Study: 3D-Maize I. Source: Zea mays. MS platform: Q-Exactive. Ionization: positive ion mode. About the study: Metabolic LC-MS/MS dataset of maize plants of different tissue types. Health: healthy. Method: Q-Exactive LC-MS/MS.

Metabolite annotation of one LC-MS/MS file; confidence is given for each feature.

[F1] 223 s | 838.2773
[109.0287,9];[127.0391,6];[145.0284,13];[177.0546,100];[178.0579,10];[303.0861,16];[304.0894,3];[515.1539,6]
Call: Smiglaside C (Not validated), COc1cc(C=CC(=O)OCC2OC(CO)(OC3OC(COC(C)=O)C(OC(C)=O)C(O)C3OC(C)=O)C(OC(=O)C=Cc3ccc(O)c(OC)c3)C2O)ccc1O or a close isomer (C38H44O20, [M+NH4]+). Class: Carboxylic acids and derivatives.
Peak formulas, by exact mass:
109.0287 = C6H5O2+
127.0391 = C6H7O3+
145.0284 = C9H5O2+
177.0546 = C10H9O3+
303.0861 = C16H15O6+
515.1539 = C26H27O11+
Candidates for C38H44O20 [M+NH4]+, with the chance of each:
0.35 Smiglaside C (Not validated), COc1cc(C=CC(=O)OCC2OC(CO)(OC3OC(COC(C)=O)C(OC(C)=O)C(O)C3OC(C)=O)C(OC(=O)C=Cc3ccc(O)c(OC)c3)C2O)ccc1O
0.03 COc1cc(C=CC(=O)OCC2OC(COC(C)=O)(OC3OC(COC(C)=O)C(O)C(O)C3O)C(OC(=O)C=Cc3ccc(O)c(OC)c3)C2OC(C)=O)ccc1O
0.62 not listed

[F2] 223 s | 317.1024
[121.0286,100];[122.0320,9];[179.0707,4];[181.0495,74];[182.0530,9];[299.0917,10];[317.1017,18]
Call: Likely formula C17H16O6 ([M+H]+, ion C17H17O6+).
Peak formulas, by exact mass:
121.0286 = C7H5O2+
181.0495 = C9H9O4+
299.0917 = C17H15O5+
317.1017 = C17H17O6+ precursor
Candidates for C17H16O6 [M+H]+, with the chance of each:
0.13 COc1cc(O)c(C(=O)CC(=O)c2ccc(O)cc2)c(OC)c1
0.87 not listed

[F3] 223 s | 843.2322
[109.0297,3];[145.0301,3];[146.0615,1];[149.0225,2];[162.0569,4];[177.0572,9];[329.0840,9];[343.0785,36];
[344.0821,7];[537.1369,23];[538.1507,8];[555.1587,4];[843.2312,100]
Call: Smiglaside C (Not validated), COc1cc(C=CC(=O)OCC2OC(CO)(OC3OC(COC(C)=O)C(OC(C)=O)C(O)C3OC(C)=O)C(OC(=O)C=Cc3ccc(O)c(OC)c3)C2O)ccc1O or a close isomer (C38H44O20, [M+Na]+). Class: Carboxylic acids and derivatives.
Peak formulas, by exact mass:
329.0840 = C12H18NaO9+
343.0785 = C16H16NaO7+
537.1369 = C26H26NaO11+
538.1507 = C19H31NaO16+•
555.1587 = C21H31O17+
843.2312 = C38H44NaO20+ precursor
Candidates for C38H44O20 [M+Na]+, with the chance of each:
0.42 Smiglaside C (Not validated), COc1cc(C=CC(=O)OCC2OC(CO)(OC3OC(COC(C)=O)C(OC(C)=O)C(O)C3OC(C)=O)C(OC(=O)C=Cc3ccc(O)c(OC)c3)C2O)ccc1O
0.04 COc1cc(C=CC(=O)OCC2OC(COC(C)=O)(OC3OC(COC(C)=O)C(O)C(O)C3OC(C)=O)C(OC(=O)C=Cc3ccc(O)c(OC)c3)C2O)ccc1O
0.54 not listed

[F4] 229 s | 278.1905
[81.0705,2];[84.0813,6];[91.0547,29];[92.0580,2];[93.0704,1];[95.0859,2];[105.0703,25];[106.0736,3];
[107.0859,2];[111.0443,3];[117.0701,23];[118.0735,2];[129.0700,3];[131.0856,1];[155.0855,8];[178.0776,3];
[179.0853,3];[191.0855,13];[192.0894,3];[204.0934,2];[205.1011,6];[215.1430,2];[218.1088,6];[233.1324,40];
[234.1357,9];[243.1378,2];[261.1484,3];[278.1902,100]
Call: Composition C20H24N+; not identified further. Class: Dibenzocycloheptenes.
Peak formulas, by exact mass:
81.0705 = C6H9+
84.0813 = C5H10N+
91.0547 = C7H7+
95.0859 = C7H11+
105.0703 = C8H9+
107.0859 = C8H11+
117.0701 = C9H9+
129.0700 = C10H9+
155.0855 = C12H11+
179.0853 = C14H11+
191.0855 = C15H11+
205.1011 = C16H13+
218.1088 = C17H14+•
233.1324 = C18H17+
278.1902 = C20H24N+ precursor

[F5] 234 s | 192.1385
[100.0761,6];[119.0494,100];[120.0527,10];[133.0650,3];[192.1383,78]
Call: Composition C12H18NO+; not identified further. Class: Benzene and substituted derivatives.
Peak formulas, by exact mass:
100.0761 = C5H10NO+
119.0494 = C8H7O+
192.1383 = C12H18NO+ precursor

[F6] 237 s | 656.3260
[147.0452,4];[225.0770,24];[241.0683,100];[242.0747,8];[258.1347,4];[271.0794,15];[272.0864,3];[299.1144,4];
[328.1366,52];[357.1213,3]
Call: Unassigned.

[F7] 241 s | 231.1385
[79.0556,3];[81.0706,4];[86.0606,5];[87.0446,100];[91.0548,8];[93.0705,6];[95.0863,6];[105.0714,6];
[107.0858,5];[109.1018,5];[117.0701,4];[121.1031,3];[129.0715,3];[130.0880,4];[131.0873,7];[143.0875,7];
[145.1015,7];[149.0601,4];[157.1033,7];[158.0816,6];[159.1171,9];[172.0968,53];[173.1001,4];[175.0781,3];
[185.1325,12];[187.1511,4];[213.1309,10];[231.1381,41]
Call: Composition C15H19O2+; not identified further.
Peak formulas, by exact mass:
81.0706 = C6H9+
87.0446 = C4H7O2+
91.0548 = C7H7+
93.0705 = C7H9+
95.0863 = C7H11+
107.0858 = C8H11+
109.1018 = C8H13+
145.1015 = C11H13+
149.0601 = C9H9O2+
159.1171 = C12H15+
185.1325 = C14H17+
231.1381 = C15H19O2+ precursor
Candidates, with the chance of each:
0.08 Dehydrocostus lactone, C=C1C(=O)OC2C1CCC(=C)C1CCC(=C)C12 as [M+H]+
0.04 Atractylenolide III, C=C1CCCC2(C)CC3(O)OC(=O)C(C)=C3CC12 as [M+H-H2O]+
0.03 C=C1C(=O)OC2C1CCC1(C)C3CC3C(=C)C21 as [M+H]+
0.85 not listed

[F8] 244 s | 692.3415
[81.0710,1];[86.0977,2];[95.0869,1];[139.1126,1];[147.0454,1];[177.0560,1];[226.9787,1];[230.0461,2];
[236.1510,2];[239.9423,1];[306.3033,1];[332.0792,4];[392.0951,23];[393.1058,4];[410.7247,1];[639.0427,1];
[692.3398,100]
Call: No annotation.

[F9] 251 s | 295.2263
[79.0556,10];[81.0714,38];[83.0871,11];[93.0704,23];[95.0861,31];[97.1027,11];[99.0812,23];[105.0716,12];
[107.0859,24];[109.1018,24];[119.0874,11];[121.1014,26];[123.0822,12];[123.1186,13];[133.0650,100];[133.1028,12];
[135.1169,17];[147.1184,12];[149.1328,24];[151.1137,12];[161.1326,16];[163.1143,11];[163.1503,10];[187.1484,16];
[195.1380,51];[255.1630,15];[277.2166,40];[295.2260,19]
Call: Composition C18H31O3+; not identified further.
Peak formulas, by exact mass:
93.0704 = C7H9+
95.0861 = C7H11+
99.0812 = C6H11O+
107.0859 = C8H11+
109.1018 = C8H13+
133.0650 = C9H9O+
135.1169 = C10H15+
149.1328 = C11H17+
161.1326 = C12H17+
195.1380 = C12H19O2+
277.2166 = C18H29O2+
295.2260 = C18H31O3+ precursor

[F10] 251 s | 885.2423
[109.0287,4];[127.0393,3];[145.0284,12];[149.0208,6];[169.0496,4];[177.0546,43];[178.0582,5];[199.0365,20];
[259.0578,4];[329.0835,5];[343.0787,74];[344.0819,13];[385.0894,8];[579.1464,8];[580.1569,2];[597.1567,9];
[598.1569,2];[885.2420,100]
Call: COc1cc(C=CC(=O)OCC2OC(COC(C)=O)(OC3OC(COC(C)=O)C(OC(C)=O)C(O)C3OC(C)=O)C(OC(=O)C=Cc3ccc(O)c(OC)c3)C2O)ccc1O or a close isomer (C40H46O21, [M+Na]+). Class: Carboxylic acids and derivatives.
Peak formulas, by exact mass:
109.0287 = C6H5O2+
145.0284 = C9H5O2+
149.0208 = C6H6NaO3+
169.0496 = C8H9O4+
177.0546 = C10H9O3+
199.0365 = C10H8NaO3+
259.0578 = C12H12NaO5+
343.0787 = C16H16NaO7+
385.0894 = C18H18NaO8+
579.1464 = C28H28NaO12+
597.1567 = C28H30NaO13+
885.2420 = C40H46NaO21+ precursor
Candidates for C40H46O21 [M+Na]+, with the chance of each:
0.17 COc1cc(C=CC(=O)OCC2OC(COC(C)=O)(OC3OC(COC(C)=O)C(OC(C)=O)C(O)C3OC(C)=O)C(OC(=O)C=Cc3ccc(O)c(OC)c3)C2O)ccc1O
0.10 COc1cc(C=CC(=O)OCC2OC(COC(C)=O)(OC3OC(COC(C)=O)C(O)C(OC(C)=O)C3OC(C)=O)C(OC(=O)C=Cc3ccc(O)c(OC)c3)C2O)ccc1O
0.06 COc1cc(C=CC(=O)OCC2OC(COC(C)=O)(OC3OC(COC(C)=O)C(OC(C)=O)C(OC(C)=O)C3O)C(OC(=O)C=Cc3ccc(O)c(OC)c3)C2O)ccc1O
0.04 COc1cc(C=CC(=O)OCC2OC(CO)(OC3OC(COC(C)=O)C(OC(C)=O)C(O)C3OC(C)=O)C(OC(=O)C=Cc3ccc(OC(C)=O)c(OC)c3)C2O)ccc1O (in silico)
0.63 not listed

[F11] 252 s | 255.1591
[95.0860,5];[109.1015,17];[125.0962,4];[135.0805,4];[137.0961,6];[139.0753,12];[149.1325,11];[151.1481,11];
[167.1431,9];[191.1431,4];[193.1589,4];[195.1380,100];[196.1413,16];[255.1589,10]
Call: Composition C14H23O4+; not identified further.
Peak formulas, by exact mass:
95.0860 = C7H11+
109.1015 = C8H13+
125.0962 = C8H13O+
137.0961 = C9H13O+
139.0753 = C8H11O2+
149.1325 = C11H17+
151.1481 = C11H19+
167.1431 = C11H19O+
191.1431 = C13H19O+
195.1380 = C12H19O2+
255.1589 = C14H23O4+ precursor

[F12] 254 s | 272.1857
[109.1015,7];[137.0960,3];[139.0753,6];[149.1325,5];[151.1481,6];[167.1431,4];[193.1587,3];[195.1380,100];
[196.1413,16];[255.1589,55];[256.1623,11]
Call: Composition C14H26NO4+; not identified further.
Peak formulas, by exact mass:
109.1015 = C8H13+
139.0753 = C8H11O2+
149.1325 = C11H17+
151.1481 = C11H19+
195.1380 = C12H19O2+
255.1589 = C14H23O4+

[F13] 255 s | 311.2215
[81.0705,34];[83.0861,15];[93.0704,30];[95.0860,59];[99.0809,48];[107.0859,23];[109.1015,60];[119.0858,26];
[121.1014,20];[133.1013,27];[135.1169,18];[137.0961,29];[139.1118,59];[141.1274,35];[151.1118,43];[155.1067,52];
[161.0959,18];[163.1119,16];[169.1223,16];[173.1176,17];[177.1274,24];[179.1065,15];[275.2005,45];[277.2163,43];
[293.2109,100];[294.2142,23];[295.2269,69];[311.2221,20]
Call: Composition C18H31O4+; not identified further.
Peak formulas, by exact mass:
81.0705 = C6H9+
83.0861 = C6H11+
93.0704 = C7H9+
95.0860 = C7H11+
99.0809 = C6H11O+
107.0859 = C8H11+
109.1015 = C8H13+
119.0858 = C9H11+
133.1013 = C10H13+
135.1169 = C10H15+
137.0961 = C9H13O+
139.1118 = C9H15O+
141.1274 = C9H17O+
151.1118 = C10H15O+
155.1067 = C9H15O2+
161.0959 = C11H13O+
163.1119 = C11H15O+
169.1223 = C10H17O2+
173.1176 = C9H17O3+
177.1274 = C12H17O+
179.1065 = C11H15O2+
275.2005 = C18H27O2+
293.2109 = C18H29O3+
311.2221 = C18H31O4+ precursor

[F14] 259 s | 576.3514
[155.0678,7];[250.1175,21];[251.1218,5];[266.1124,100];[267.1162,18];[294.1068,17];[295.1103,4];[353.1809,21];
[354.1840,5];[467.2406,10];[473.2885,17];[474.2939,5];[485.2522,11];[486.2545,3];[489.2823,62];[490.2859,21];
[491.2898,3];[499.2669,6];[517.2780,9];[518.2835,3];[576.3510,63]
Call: Unassigned.

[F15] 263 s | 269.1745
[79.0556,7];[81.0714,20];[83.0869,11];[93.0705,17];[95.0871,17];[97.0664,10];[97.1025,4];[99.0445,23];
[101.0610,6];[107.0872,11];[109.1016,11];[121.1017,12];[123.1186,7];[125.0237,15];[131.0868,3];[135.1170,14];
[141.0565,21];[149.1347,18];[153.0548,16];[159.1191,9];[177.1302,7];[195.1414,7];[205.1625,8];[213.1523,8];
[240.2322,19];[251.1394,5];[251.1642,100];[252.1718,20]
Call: Composition C15H25O4+; not identified further.
Peak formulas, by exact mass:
93.0705 = C7H9+
99.0445 = C5H7O2+
109.1016 = C8H13+
125.0237 = C6H5O3+
135.1170 = C10H15+
153.0548 = C8H9O3+
251.1642 = C15H23O3+
252.1718 = C15H24O3+•

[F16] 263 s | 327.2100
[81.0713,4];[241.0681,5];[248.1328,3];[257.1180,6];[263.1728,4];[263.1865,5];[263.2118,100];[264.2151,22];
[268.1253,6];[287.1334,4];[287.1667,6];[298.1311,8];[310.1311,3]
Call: No confident match or formula.

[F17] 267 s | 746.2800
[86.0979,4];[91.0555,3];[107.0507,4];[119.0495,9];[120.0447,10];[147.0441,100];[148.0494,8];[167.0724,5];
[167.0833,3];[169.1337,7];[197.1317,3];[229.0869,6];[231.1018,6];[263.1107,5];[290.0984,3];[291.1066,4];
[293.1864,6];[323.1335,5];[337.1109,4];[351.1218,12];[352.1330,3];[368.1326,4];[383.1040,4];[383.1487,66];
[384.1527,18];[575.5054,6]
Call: Likely formula C40H40O13 ([M+NH4]+, ion C40H44NO13+).
Peak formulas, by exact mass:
119.0495 = C8H7O+
147.0441 = C9H7O2+
229.0869 = C14H13O3+
231.1018 = C14H15O3+
323.1335 = C13H23O9+
383.1487 = C22H23O6+
Candidates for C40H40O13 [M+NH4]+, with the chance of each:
0.30 COc1cc(C2OC(c3cc(OC)c(O)c(OC)c3)C(COC(=O)C=Cc3ccc(O)cc3)C2COC(=O)C=Cc2ccc(O)cc2)cc(OC)c1O
0.07 COc1cc(C2OC(c3cc(OC)c(O)c(OC)c3)C(COC(=O)C=Cc3ccc(O)cc3)C2COC(=O)C=Cc2ccc(O)cc2)cc(CO)c1O
0.63 not listed

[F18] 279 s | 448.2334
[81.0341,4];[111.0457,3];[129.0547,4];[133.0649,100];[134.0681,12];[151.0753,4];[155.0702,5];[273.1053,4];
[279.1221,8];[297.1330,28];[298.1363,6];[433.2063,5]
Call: Likely formula C24H30O7 ([M+NH4]+, ion C24H34NO7+). Class: Benzene and substituted derivatives.
Peak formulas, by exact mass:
81.0341 = C5H5O+
133.0649 = C9H9O+
151.0753 = C9H11O2+
155.0702 = C8H11O3+
297.1330 = C15H21O6+

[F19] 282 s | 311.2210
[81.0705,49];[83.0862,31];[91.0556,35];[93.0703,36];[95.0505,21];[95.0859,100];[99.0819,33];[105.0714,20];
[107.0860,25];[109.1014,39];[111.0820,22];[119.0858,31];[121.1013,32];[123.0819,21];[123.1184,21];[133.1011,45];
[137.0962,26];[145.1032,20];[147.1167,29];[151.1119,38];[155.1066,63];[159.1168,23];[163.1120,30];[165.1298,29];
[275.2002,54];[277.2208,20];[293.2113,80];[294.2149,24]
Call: Composition C18H31O4+; not identified further.
Peak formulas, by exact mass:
81.0705 = C6H9+
83.0862 = C6H11+
93.0703 = C7H9+
95.0859 = C7H11+
107.0860 = C8H11+
109.1014 = C8H13+
119.0858 = C9H11+
133.1011 = C10H13+
137.0962 = C9H13O+
147.1167 = C11H15+
151.1119 = C10H15O+
155.1066 = C9H15O2+
159.1168 = C12H15+
163.1120 = C11H15O+
275.2002 = C18H27O2+
293.2113 = C18H29O3+

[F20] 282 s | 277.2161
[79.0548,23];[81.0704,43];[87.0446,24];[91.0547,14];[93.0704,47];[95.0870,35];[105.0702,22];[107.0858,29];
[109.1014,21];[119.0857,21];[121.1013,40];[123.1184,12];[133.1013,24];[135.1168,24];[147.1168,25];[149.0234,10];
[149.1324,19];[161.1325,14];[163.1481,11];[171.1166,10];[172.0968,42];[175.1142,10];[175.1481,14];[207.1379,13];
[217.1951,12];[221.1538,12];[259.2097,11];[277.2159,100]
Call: Composition C18H29O2+; not identified further.
Peak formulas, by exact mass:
79.0548 = C6H7+
81.0704 = C6H9+
87.0446 = C4H7O2+
91.0547 = C7H7+
93.0704 = C7H9+
105.0702 = C8H9+
107.0858 = C8H11+
109.1014 = C8H13+
119.0857 = C9H11+
133.1013 = C10H13+
135.1168 = C10H15+
147.1168 = C11H15+
149.1324 = C11H17+
161.1325 = C12H17+
163.1481 = C12H19+
175.1481 = C13H19+
207.1379 = C13H19O2+
217.1951 = C16H25+
221.1538 = C14H21O2+
277.2159 = C18H29O2+ precursor

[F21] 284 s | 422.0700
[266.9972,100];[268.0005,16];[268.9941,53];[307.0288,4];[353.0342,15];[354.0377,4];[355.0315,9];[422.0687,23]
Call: No annotation.

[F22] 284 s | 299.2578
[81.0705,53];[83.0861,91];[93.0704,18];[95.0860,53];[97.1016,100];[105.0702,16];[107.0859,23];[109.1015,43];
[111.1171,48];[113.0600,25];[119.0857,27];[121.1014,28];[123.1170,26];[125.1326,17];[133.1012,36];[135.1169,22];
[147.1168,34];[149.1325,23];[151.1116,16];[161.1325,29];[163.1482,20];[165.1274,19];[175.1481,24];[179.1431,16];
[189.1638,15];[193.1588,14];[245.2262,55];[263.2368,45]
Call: Composition C18H35O3+; not identified further.
Peak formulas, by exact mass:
81.0705 = C6H9+
83.0861 = C6H11+
93.0704 = C7H9+
95.0860 = C7H11+
97.1016 = C7H13+
105.0702 = C8H9+
107.0859 = C8H11+
109.1015 = C8H13+
111.1171 = C8H15+
113.0600 = C6H9O2+
119.0857 = C9H11+
125.1326 = C9H17+
133.1012 = C10H13+
135.1169 = C10H15+
147.1168 = C11H15+
149.1325 = C11H17+
151.1116 = C10H15O+
161.1325 = C12H17+
163.1482 = C12H19+
245.2262 = C18H29+
263.2368 = C18H31O+
